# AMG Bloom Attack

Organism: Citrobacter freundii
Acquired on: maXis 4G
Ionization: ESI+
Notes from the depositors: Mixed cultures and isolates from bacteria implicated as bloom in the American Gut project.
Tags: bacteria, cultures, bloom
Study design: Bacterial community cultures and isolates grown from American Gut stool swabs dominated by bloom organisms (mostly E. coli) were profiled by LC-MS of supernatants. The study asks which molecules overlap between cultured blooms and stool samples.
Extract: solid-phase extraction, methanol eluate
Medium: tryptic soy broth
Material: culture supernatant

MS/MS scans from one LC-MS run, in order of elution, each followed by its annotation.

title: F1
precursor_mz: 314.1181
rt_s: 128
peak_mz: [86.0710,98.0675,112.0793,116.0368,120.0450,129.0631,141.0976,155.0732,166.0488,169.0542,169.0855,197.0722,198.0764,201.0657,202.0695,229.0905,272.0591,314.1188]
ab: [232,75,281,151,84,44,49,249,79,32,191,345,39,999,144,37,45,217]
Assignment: No annotation.

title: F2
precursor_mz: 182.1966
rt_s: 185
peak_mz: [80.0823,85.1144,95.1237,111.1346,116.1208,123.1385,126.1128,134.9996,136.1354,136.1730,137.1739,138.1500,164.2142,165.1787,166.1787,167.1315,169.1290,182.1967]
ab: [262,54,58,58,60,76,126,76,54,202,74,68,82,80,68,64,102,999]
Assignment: Unassigned.

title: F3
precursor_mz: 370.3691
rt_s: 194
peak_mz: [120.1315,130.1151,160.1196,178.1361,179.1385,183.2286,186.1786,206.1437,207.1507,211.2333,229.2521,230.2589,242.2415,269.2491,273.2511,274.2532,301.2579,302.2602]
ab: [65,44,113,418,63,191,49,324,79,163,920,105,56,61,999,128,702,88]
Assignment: No confident match or formula.

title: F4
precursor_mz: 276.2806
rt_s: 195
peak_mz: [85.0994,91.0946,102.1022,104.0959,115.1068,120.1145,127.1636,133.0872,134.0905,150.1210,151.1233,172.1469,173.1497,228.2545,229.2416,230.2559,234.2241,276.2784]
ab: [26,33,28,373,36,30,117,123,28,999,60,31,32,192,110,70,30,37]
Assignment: Unassigned.

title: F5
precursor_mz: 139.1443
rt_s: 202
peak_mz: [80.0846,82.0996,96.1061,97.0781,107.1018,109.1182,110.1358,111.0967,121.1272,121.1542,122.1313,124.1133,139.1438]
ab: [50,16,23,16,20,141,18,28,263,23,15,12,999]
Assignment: Unassigned.

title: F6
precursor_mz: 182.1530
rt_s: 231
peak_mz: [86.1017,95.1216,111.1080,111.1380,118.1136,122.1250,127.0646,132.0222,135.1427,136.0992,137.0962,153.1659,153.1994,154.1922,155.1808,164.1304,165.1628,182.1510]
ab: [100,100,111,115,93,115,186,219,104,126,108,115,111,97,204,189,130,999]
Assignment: Unknown.

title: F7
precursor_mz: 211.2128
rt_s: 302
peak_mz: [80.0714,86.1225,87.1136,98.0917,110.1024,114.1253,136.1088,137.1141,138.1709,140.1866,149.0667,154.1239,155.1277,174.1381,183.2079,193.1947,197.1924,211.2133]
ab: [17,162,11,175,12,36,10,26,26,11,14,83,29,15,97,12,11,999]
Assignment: Unknown.

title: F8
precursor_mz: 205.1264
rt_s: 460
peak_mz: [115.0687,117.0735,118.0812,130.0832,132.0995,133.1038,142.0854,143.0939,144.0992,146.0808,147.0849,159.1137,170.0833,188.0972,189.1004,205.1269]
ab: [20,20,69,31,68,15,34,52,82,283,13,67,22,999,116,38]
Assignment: No annotation.

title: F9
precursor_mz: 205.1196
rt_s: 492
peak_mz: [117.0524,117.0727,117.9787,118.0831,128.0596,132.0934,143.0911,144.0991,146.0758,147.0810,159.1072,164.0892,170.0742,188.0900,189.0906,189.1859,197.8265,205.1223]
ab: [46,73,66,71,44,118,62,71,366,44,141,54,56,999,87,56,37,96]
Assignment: Not annotated.

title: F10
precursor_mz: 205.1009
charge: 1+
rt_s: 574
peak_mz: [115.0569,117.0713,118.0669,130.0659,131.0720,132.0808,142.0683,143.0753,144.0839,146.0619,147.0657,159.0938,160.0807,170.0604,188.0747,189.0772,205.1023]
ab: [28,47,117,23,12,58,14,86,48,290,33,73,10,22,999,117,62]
assignment: [null,"C6H13S+ loss of C2H4N2O2","C5H12NS+ loss of C3H5NO2",null,null,null,null,null,"C7H14NS+ loss of CH3NO2","C6H12NOS+ loss of C2H5NO",null,"C7H15N2S+ loss of CH2O2",null,null,"C8H14NO2S+ loss of NH3",null,"C8H17N2O2S+ (precursor)"]
Assignment: Ion C8H17N2O2S+; neutral C8H16N2O2S, RDBE 2; structure open.

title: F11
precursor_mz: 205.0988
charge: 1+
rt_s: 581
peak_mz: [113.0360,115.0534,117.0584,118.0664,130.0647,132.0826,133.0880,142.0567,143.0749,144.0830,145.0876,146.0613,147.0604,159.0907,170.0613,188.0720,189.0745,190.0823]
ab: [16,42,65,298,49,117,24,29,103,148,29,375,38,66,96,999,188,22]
assignment: [null,"C9H7+ loss of C2H6N2O2",null,"C8H8N+ loss of C3H5NO2","C9H8N+ loss of C2H5NO2",null,null,null,null,null,null,"C9H8NO+ loss of C2H5NO",null,"C10H11N2+ loss of CH2O2","C11H8NO+ loss of H2O + NH3","C11H10NO2+ loss of NH3",null,null]
Assignment: Neutral formula C11H12N2O2 ([M+H]+); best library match Tryptophan, SMILES NC(Cc1c[nH]c2ccccc12)C(=O)O. The spectrum does not separate it from O=C(O)CNCc1c[nH]c2ccccc12.

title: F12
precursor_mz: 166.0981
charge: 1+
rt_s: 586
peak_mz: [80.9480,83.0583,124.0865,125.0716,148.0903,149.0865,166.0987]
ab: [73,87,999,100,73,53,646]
assignment: [null,null,"C6H10N3+ loss of C2H2O","C6H9N2O+ loss of C2H3N",null,null,"C8H12N3O+ (precursor)"]
Assignment: Likely formula C8H11N3O ([M+H]+, ion C8H12N3O+). Confidence 0.98.
Possible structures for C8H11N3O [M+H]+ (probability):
- N-(4,6-dimethylpyrimidin-2-yl)acetamide, CC(=O)Nc1nc(C)cc(C)n1 5%
- N-(2,5-dimethylpyrimidin-4-yl)acetamide, CC(=O)Nc1nc(C)ncc1C (in silico) 5%
- other 90%

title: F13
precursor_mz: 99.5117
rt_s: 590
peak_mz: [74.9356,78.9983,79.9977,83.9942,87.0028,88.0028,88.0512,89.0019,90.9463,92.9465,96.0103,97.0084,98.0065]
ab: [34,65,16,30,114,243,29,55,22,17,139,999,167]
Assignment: No annotation.

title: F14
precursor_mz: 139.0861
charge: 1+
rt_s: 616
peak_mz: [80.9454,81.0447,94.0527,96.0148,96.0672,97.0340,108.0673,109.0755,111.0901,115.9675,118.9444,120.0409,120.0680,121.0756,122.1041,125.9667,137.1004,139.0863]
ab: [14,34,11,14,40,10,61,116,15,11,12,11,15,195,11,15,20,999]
assignment: [null,"C4H5N2+ loss of C3H6O",null,null,null,null,null,"C6H9N2+ loss of CH2O","C6H11N2+ loss of CO",null,null,null,null,"C7H9N2+ loss of H2O",null,null,null,"C7H11N2O+ (precursor)"]
Assignment: Likely formula C7H10N2O ([M+H]+, ion C7H11N2O+). Confidence 0.88.
Possible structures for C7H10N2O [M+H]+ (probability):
- 2-(3-methylpyrazin-2-yl)ethanol, Cc1nccnc1CCO 15%
- 2-(6-methylpyrazin-2-yl)ethanol, Cc1cncc(CCO)n1 15%
- 2-(5-methylpyrazin-2-yl)ethanol, Cc1cnc(CCO)cn1 5%
- 3-(2-methyl-1H-imidazol-5-yl)prop-2-en-1-ol, Cc1ncc(C=CCO)[nH]1 3%
- other 62%

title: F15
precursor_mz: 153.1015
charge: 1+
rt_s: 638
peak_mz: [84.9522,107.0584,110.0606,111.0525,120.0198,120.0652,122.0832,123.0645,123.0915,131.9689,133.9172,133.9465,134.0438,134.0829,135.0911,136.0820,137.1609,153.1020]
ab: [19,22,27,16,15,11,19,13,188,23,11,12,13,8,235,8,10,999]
assignment: [null,"C6H7N2+ loss of C2H6O","C6H8NO+ loss of C2H5N",null,null,null,null,null,"C7H11N2+ loss of CH2O",null,null,null,null,null,"C8H11N2+ loss of H2O",null,null,"C8H13N2O+ (precursor)"]
Assignment: Likely formula C8H12N2O ([M+H]+, ion C8H13N2O+). Confidence 0.93.
Possible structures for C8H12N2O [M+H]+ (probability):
- 2-(3,6-dimethylpyrazin-2-yl)ethanol, Cc1cnc(C)c(CCO)n1 30%
- 2-(5,6-dimethylpyrazin-2-yl)ethanol, Cc1ncc(CCO)nc1C 7%
- Cc1cnc(CCO)c(C)n1 (in silico) 6%
- other 57%

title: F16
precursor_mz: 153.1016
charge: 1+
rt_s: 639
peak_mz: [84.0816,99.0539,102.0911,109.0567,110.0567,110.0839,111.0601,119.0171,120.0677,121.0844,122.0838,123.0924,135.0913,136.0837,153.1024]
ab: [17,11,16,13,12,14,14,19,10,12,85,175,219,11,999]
assignment: ["C5H10N+ loss of C3H3NO","C4H7N2O+ loss of C4H6",null,null,null,null,null,null,null,null,null,"C7H11N2+ loss of CH2O","C8H11N2+ loss of H2O",null,"C8H13N2O+ (precursor)"]
Assignment: Likely formula C8H12N2O ([M+H]+, ion C8H13N2O+). Confidence 0.93.
Possible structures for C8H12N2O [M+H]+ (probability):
- 2-(3,6-dimethylpyrazin-2-yl)ethanol, Cc1cnc(C)c(CCO)n1 30%
- 2-(5,6-dimethylpyrazin-2-yl)ethanol, Cc1ncc(CCO)nc1C 7%
- Cc1cnc(CCO)c(C)n1 (in silico) 6%
- other 57%

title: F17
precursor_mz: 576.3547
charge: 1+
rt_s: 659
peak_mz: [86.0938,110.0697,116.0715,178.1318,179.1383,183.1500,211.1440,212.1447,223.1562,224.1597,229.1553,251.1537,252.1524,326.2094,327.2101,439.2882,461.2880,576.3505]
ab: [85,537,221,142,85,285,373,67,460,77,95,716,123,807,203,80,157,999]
assignment: [null,"C5H8N3+","C5H10NO2+","C10H16N3+","C7H19N2O3+","C10H19N2O+","C11H19N2O2+",null,null,null,"C11H21N2O3+","C17H19N2+",null,null,null,"C22H39N4O5+ loss of C6H7N3O",null,"C28H46N7O6+ (precursor)"]
Assignment: Likely formula C28H45N7O6 ([M+H]+, ion C28H46N7O6+). Confidence 0.96.
Possible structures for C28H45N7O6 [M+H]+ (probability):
- CC(C)CC(NC(=O)C1CCCN1C(=O)C(CC(C)C)NC(=O)C(N)Cc1cnc[nH]1)C(=O)N1CCCC1C(=O)O 13%
- CCC(C)C(NC(=O)C1CCCN1C(=O)C(NC(=O)C(N)Cc1cnc[nH]1)C(C)CC)C(=O)N1CCCC1C(=O)O (in silico) 4%
- CCC(C)C(NC(=O)C(N)Cc1cnc[nH]1)C(=O)N1CCCC1C(=O)NC(CC(C)C)C(=O)N1CCCC1C(=O)O (in silico) 3%
- other 80%

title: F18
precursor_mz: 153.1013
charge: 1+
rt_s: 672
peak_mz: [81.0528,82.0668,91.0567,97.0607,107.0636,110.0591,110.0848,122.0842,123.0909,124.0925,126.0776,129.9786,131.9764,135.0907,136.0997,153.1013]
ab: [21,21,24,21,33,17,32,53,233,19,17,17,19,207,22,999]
assignment: [null,null,null,null,null,"C6H8NO+ loss of C2H5N",null,null,"C7H11N2+ loss of CH2O",null,null,null,null,"C8H11N2+ loss of H2O",null,"C8H13N2O+ (precursor)"]
Assignment: Likely formula C8H12N2O ([M+H]+, ion C8H13N2O+). Confidence 0.94.
Possible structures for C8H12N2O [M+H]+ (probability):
- 2-(3,6-dimethylpyrazin-2-yl)ethanol, Cc1cnc(C)c(CCO)n1 30%
- 2-(5,6-dimethylpyrazin-2-yl)ethanol, Cc1ncc(CCO)nc1C 7%
- Cc1cnc(CCO)c(C)n1 (in silico) 6%
- other 57%

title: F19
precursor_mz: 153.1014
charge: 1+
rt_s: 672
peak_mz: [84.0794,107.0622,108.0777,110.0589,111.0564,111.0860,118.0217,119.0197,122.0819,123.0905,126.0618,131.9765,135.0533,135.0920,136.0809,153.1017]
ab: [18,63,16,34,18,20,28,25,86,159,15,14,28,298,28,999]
assignment: ["C5H10N+ loss of C3H3NO",null,null,"C6H8NO+ loss of C2H5N","C5H7N2O+ loss of C3H6",null,null,null,null,"C7H11N2+ loss of CH2O",null,null,null,"C8H11N2+ loss of H2O",null,"C8H13N2O+ (precursor)"]
Assignment: Likely formula C8H12N2O ([M+H]+, ion C8H13N2O+). Confidence 0.92.
Possible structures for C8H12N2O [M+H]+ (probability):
- 2-(3,6-dimethylpyrazin-2-yl)ethanol, Cc1cnc(C)c(CCO)n1 30%
- 2-(5,6-dimethylpyrazin-2-yl)ethanol, Cc1ncc(CCO)nc1C 7%
- Cc1cnc(CCO)c(C)n1 (in silico) 6%
- other 57%

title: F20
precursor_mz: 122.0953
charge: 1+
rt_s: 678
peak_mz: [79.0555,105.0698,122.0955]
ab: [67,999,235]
assignment: ["C6H7+ loss of C2H5N","C8H9+ loss of NH3","C8H12N+ (precursor)"]
Assignment: Composition C8H12N+; not identified further. Class: Benzene and substituted derivatives. Confidence 1.00.

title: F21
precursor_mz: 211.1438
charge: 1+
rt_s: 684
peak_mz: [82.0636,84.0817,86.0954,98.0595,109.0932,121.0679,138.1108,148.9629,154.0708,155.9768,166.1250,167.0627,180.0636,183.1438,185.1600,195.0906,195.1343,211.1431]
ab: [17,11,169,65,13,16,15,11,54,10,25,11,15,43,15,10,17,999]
assignment: ["C5H8N+ loss of C6H11NO2","C5H10N+ loss of C6H9NO2","C5H12N+ loss of C6H7NO2","C5H8NO+ loss of C6H11NO",null,null,null,null,null,null,null,null,null,null,null,null,null,"C11H19N2O2+ (precursor)"]
Assignment: Composition C11H19N2O2+; not identified further. Class: Carboxylic acids and derivatives. Confidence 0.92.
Possible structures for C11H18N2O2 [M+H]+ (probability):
- Cyclo(proline-leucine), CC(C)CC1NC(=O)C2CCCN2C1=O 15%
- CCCCC1NC(=O)C2CCCN2C1=O 4%
- other 81%

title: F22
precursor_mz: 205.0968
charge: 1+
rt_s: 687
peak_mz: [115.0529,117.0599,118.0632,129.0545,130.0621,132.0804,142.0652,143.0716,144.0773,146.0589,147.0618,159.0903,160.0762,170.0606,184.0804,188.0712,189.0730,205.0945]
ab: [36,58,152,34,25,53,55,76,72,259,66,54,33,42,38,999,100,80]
assignment: ["C9H7+ loss of C2H6N2O2",null,"C8H8N+ loss of C3H5NO2",null,null,"C9H10N+ loss of C2H3NO2","C10H8N+ loss of CH5NO2",null,null,"C9H8NO+ loss of C2H5NO",null,"C10H11N2+ loss of CH2O2","C10H10NO+ loss of CH3NO","C11H8NO+ loss of H2O + NH3",null,"C11H10NO2+ loss of NH3",null,"C11H13N2O2+ (precursor)"]
Assignment: Neutral formula C11H12N2O2 ([M+H]+); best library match Tryptophan, SMILES NC(Cc1c[nH]c2ccccc12)C(=O)O. Ambiguous: O=C(O)CNCc1c[nH]c2ccccc12 fits too.

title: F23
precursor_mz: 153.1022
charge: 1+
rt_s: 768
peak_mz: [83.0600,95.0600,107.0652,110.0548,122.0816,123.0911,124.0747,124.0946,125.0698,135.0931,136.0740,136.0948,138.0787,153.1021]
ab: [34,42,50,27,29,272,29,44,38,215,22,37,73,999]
assignment: ["C4H7N2+ loss of C4H6O","C5H7N2+ loss of C3H6O",null,null,null,"C7H11N2+ loss of CH2O","C7H10NO+ loss of CH3N",null,"C6H9N2O+ loss of C2H4",null,"C8H10NO+ loss of NH3",null,null,"C8H13N2O+ (precursor)"]
Assignment: Likely formula C8H12N2O ([M+H]+, ion C8H13N2O+). Confidence 0.92.
Possible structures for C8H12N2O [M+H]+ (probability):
- 2-(3,6-dimethylpyrazin-2-yl)ethanol, Cc1cnc(C)c(CCO)n1 30%
- 2-(5,6-dimethylpyrazin-2-yl)ethanol, Cc1ncc(CCO)nc1C 7%
- Cc1cnc(CCO)c(C)n1 (in silico) 6%
- other 57%

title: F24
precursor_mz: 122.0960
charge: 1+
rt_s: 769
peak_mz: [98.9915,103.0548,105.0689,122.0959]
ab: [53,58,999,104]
assignment: [null,null,"C8H9+ loss of NH3","C8H12N+ (precursor)"]
Assignment: Composition C8H12N+; not identified further. Confidence 1.00.

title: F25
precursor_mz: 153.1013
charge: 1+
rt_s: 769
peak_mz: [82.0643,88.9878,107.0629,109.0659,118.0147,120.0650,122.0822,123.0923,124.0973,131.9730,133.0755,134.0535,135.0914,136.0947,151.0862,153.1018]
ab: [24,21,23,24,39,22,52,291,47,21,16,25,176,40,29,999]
assignment: ["C5H8N+ loss of C3H5NO",null,null,"C7H9O+ loss of CH4N2",null,null,null,"C7H11N2+ loss of CH2O",null,null,null,null,"C8H11N2+ loss of H2O",null,null,"C8H13N2O+ (precursor)"]
Assignment: Likely formula C8H12N2O ([M+H]+, ion C8H13N2O+). Confidence 0.93.
Possible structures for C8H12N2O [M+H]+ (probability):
- 2-(3,6-dimethylpyrazin-2-yl)ethanol, Cc1cnc(C)c(CCO)n1 30%
- 2-(5,6-dimethylpyrazin-2-yl)ethanol, Cc1ncc(CCO)nc1C 7%
- Cc1cnc(CCO)c(C)n1 (in silico) 6%
- other 57%
